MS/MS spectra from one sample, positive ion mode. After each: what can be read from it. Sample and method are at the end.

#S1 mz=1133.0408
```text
mz:1133.038 | h:100 | label:C71H138NO8+ (precursor)
mz:859.772 | h:25 | label:C55H103O6+
mz:833.746 | h:23 | label:C52H99NO6+•
mz:577.515 | h:18
mz:831.743 | h:17 | label:C53H99O6+
mz:605.550 | h:9
mz:579.535 | h:6
mz:1116.009 | h:4 | label:C71H135O8+ loss of NH3
mz:575.504 | h:1
mz:845.721 | h:1
mz:854.745 | h:1 | label:C51H100NO8+
mz:603.523 | h:1
mz:803.725 | h:1
mz:855.735 | h:1
mz:551.505 | h:1
mz:633.577 | h:1
mz:1116.068 | h:1
mz:832.746 | h:1
mz:1072.807 | h:1
mz:853.713 | h:1
mz:549.471 | h:1
```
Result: The ion is C71H138NO8+. Likely class: Glycerolipids. Observed at 11.5 min.

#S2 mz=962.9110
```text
mz:962.909 | h:100 | label:C61H120NO6+ (precursor)
mz:689.643 | h:42 | label:C45H85O4+
mz:577.518 | h:37 | label:C37H69O4+
mz:663.628 | h:36 | label:C43H83O4+
mz:633.581 | h:12 | label:C41H77O4+
mz:661.615 | h:7 | label:C43H81O4+
mz:605.550 | h:6 | label:C39H73O4+
mz:880.745 | h:2
mz:691.661 | h:1
mz:690.649 | h:1
mz:549.488 | h:1
mz:945.882 | h:1
mz:881.756 | h:1
mz:959.835 | h:1
mz:635.599 | h:1
mz:664.635 | h:1
mz:877.727 | h:1
mz:578.525 | h:1
mz:265.253 | h:1
```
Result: Level 3: TG 58:1 | C61H116O6 | [M+NH4]+. Observed at 11.5 min.

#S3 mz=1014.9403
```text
mz:1014.942 | h:100 | label:C65H124NO6+ (precursor)
mz:715.658 | h:17 | label:C47H87O4+
mz:717.672 | h:14 | label:C47H89O4+
mz:601.517 | h:9 | label:C39H69O4+
mz:629.550 | h:7 | label:C41H73O4+
mz:687.622 | h:6
mz:575.498 | h:5
mz:741.672 | h:4 | label:C49H89O4+
mz:997.908 | h:4
mz:689.642 | h:4 | label:C45H85O4+
mz:603.534 | h:3 | label:C39H71O4+
mz:659.595 | h:2 | label:C43H79O4+
mz:657.578 | h:2 | label:C43H77O4+
mz:631.566 | h:2 | label:C41H75O4+
mz:743.688 | h:1 | label:C49H91O4+
mz:713.639 | h:1
mz:685.613 | h:1 | label:C45H81O4+
```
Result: The ion is C65H124NO6+. Likely class: Glycerolipids. Observed at 11.6 min.

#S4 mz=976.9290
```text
mz:976.920 | h:100 | label:C62H122NO6+ (precursor)
mz:703.657 | h:24 | label:C46H87O4+
mz:677.645 | h:18 | label:C44H85O4+
mz:577.517 | h:17 | label:C37H69O4+
mz:675.630 | h:3 | label:C44H83O4+
mz:941.919 | h:2 | label:C62H119NO4+•
mz:605.547 | h:2 | label:C39H73O4+
mz:591.532 | h:2 | label:C38H71O4+
mz:689.650 | h:2
mz:677.557 | h:2
mz:959.811 | h:1
mz:603.529 | h:1
mz:633.577 | h:1
mz:705.677 | h:1
mz:647.593 | h:1
mz:629.551 | h:1
mz:676.655 | h:1
mz:339.289 | h:1
mz:959.896 | h:1
mz:601.516 | h:1
mz:631.547 | h:1
mz:959.773 | h:1
mz:619.562 | h:1
mz:691.670 | h:1
```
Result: Lipid: TG 59:1 (C62H118O6, [M+NH4]+). Observed at 11.7 min.

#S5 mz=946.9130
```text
mz:647.630 | h:100 | label:C43H83O3+
mz:649.649 | h:47 | label:C43H85O3+
mz:673.646 | h:35 | label:C45H85O3+
mz:645.614 | h:25 | label:C43H81O3+
mz:929.892 | h:17 | label:C61H117O5+ loss of NH3
mz:603.535 | h:14
mz:601.519 | h:14
mz:619.598 | h:10
mz:88.113 | h:9
mz:621.621 | h:7 | label:C41H81O3+
mz:577.521 | h:5 | label:C37H69O4+
mz:617.584 | h:4 | label:C41H77O3+
mz:575.505 | h:4
mz:631.564 | h:4
mz:649.506 | h:4
mz:605.553 | h:3
mz:625.508 | h:3
mz:675.654 | h:3
mz:623.503 | h:2
mz:929.763 | h:2
mz:879.744 | h:2
mz:648.645 | h:2
mz:929.728 | h:2
mz:565.557 | h:2
mz:659.584 | h:2
mz:391.385 | h:2
mz:589.548 | h:2
mz:369.350 | h:1
```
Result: Tentative composition C61H120NO5+. Observed at 11.7 min.

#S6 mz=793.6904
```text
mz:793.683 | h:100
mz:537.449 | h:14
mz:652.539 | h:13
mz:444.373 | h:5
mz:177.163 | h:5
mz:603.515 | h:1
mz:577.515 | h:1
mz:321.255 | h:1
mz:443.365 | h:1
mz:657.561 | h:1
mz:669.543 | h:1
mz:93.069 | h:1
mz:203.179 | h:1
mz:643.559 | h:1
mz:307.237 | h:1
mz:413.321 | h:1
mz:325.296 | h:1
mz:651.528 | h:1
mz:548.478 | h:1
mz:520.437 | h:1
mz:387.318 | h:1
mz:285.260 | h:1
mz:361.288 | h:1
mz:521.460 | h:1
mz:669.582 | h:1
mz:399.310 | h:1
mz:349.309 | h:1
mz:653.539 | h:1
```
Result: Unassigned. Observed at 11.8 min.

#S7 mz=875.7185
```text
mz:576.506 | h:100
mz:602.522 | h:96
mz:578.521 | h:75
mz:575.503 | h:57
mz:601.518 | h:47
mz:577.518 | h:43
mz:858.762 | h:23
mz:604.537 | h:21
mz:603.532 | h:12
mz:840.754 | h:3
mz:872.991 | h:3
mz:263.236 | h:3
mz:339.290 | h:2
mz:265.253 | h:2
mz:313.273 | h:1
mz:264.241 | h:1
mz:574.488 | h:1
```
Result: Unassigned. Observed at 11.8 min.

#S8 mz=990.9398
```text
mz:990.942 | h:100 | label:C63H124NO6+ (precursor)
mz:691.659 | h:24 | label:C45H87O4+
mz:717.676 | h:24 | label:C47H89O4+
mz:577.518 | h:20 | label:C37H69O4+
mz:689.644 | h:7 | label:C45H85O4+
mz:605.549 | h:7 | label:C39H73O4+
mz:661.612 | h:3 | label:C43H81O4+
mz:633.580 | h:3 | label:C41H77O4+
mz:905.758 | h:3
mz:908.772 | h:2
mz:973.916 | h:1
mz:719.689 | h:1
mz:663.628 | h:1
```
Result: Lipid: TG 60:1 (C63H120O6, [M+NH4]+). Observed at 11.8 min.

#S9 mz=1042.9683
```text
mz:1042.974 | h:100 | label:C67H128NO6+ (precursor)
mz:745.703 | h:16 | label:C49H93O4+
mz:769.702 | h:13 | label:C51H93O4+
mz:575.499 | h:11
mz:743.689 | h:9 | label:C49H91O4+
mz:771.723 | h:5 | label:C51H95O4+
mz:601.518 | h:4 | label:C39H69O4+
mz:1025.948 | h:3 | label:C67H125O6+ loss of NH3
mz:547.470 | h:3
mz:797.738 | h:3 | label:C53H97O4+
mz:629.548 | h:1 | label:C41H73O4+
mz:603.532 | h:1 | label:C39H71O4+
mz:715.656 | h:1 | label:C47H87O4+
mz:717.672 | h:1 | label:C47H89O4+
```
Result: Tentative composition C67H128NO6+. Observed at 11.9 min.

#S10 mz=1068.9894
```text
mz:1068.988 | h:100 | label:C69H130NO6+ (precursor)
mz:797.733 | h:14 | label:C53H97O4+
mz:771.718 | h:14 | label:C51H95O4+
mz:573.486 | h:11
mz:1051.955 | h:7
mz:795.707 | h:7 | label:C52H93NO4+•
mz:769.707 | h:5 | label:C51H93O4+
mz:601.518 | h:3 | label:C39H69O4+
mz:794.691 | h:2
mz:773.740 | h:2 | label:C51H97O4+
mz:445.377 | h:1
mz:538.449 | h:1
mz:444.374 | h:1
mz:575.504 | h:1
mz:799.760 | h:1 | label:C53H99O4+
mz:446.386 | h:1 | label:C25H52NO5+
mz:1033.948 | h:1 | label:C69H125O5+ loss of H2O + NH3
mz:539.449 | h:1
mz:177.162 | h:1
mz:599.504 | h:1 | label:C39H67O4+
```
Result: The ion is C69H130NO6+. Observed at 12.0 min.

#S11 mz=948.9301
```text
mz:948.926 | h:100 | label:C61H122NO5+ (precursor)
mz:649.649 | h:84 | label:C43H85O3+
mz:647.632 | h:75 | label:C43H83O3+
mz:675.662 | h:75 | label:C45H87O3+
mz:621.618 | h:22 | label:C41H81O3+
mz:931.906 | h:22 | label:C61H119O5+ loss of NH3
mz:603.535 | h:19
mz:605.551 | h:10
mz:649.516 | h:9
mz:619.600 | h:8 | label:C41H79O3+
mz:931.774 | h:8
mz:577.518 | h:7
mz:601.515 | h:6
mz:633.582 | h:6
mz:579.535 | h:5 | label:C37H71O4+
mz:651.532 | h:4
mz:575.503 | h:4
mz:627.532 | h:4
mz:591.575 | h:3
mz:593.589 | h:3
mz:675.529 | h:3
mz:563.542 | h:3
mz:880.746 | h:2
mz:661.615 | h:2
mz:607.565 | h:2
mz:88.113 | h:2
mz:565.556 | h:2
mz:602.529 | h:2
```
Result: Tentative composition C61H122NO5+. Observed at 12.0 min.

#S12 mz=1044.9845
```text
mz:1044.991 | h:100 | label:C67H130NO6+ (precursor)
mz:745.707 | h:18 | label:C49H93O4+
mz:771.722 | h:18 | label:C51H95O4+
mz:773.738 | h:8 | label:C51H97O4+
mz:549.487 | h:8
mz:577.519 | h:6 | label:C37H69O4+
mz:603.534 | h:5 | label:C39H71O4+
mz:799.754 | h:4 | label:C53H99O4+
mz:575.504 | h:3 | label:C37H67O4+
mz:747.721 | h:2 | label:C49H95O4+
mz:1027.965 | h:1 | label:C67H127O6+ loss of NH3
mz:521.456 | h:1
mz:631.567 | h:1 | label:C41H75O4+
mz:717.675 | h:1 | label:C47H89O4+
```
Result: Tentative composition C67H130NO6+. Observed at 12.2 min.

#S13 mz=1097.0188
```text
mz:1097.022 | h:100 | label:C71H134NO6+ (precursor)
mz:799.754 | h:18 | label:C53H99O4+
mz:797.738 | h:14 | label:C53H97O4+
mz:601.519 | h:12
mz:825.771 | h:10 | label:C55H101O4+
mz:573.488 | h:7
mz:1079.994 | h:7 | label:C71H131O6+ loss of NH3
mz:823.754 | h:2 | label:C55H99O4+
mz:575.504 | h:1
mz:1061.988 | h:1
mz:1093.521 | h:1
mz:801.771 | h:1
```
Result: Ion C71H134NO6+, likely [M+NH4]+ of C71H130O6; structure open. Observed at 12.3 min.

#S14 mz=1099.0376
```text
mz:1099.034 | h:100 | label:C71H136NO6+ (precursor)
mz:799.752 | h:38 | label:C53H99O4+
mz:603.533 | h:19
mz:827.780 | h:4
mz:1082.002 | h:3
mz:575.502 | h:3
mz:825.765 | h:3 | label:C55H101O4+
mz:801.767 | h:1
mz:577.518 | h:1
mz:800.758 | h:1
mz:1095.526 | h:1
```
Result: Ion C71H136NO6+, likely [M+NH4]+ of C71H132O6; structure open. Likely class: Glycerolipids. Observed at 12.5 min.

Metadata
Study design: Untargeted lipidomics compares hepatic lipid profiles of wild type and knockout mice fed a high fat diet for 10 weeks. Each sample pooled liver tissue from three mice of the same group.
Method: QTOF positive mode
Run type: pooled QC
Dataset: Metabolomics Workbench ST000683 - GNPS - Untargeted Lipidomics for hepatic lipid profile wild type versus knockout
Keywords: Metabolomics Workbench, ST000683, MS analysis
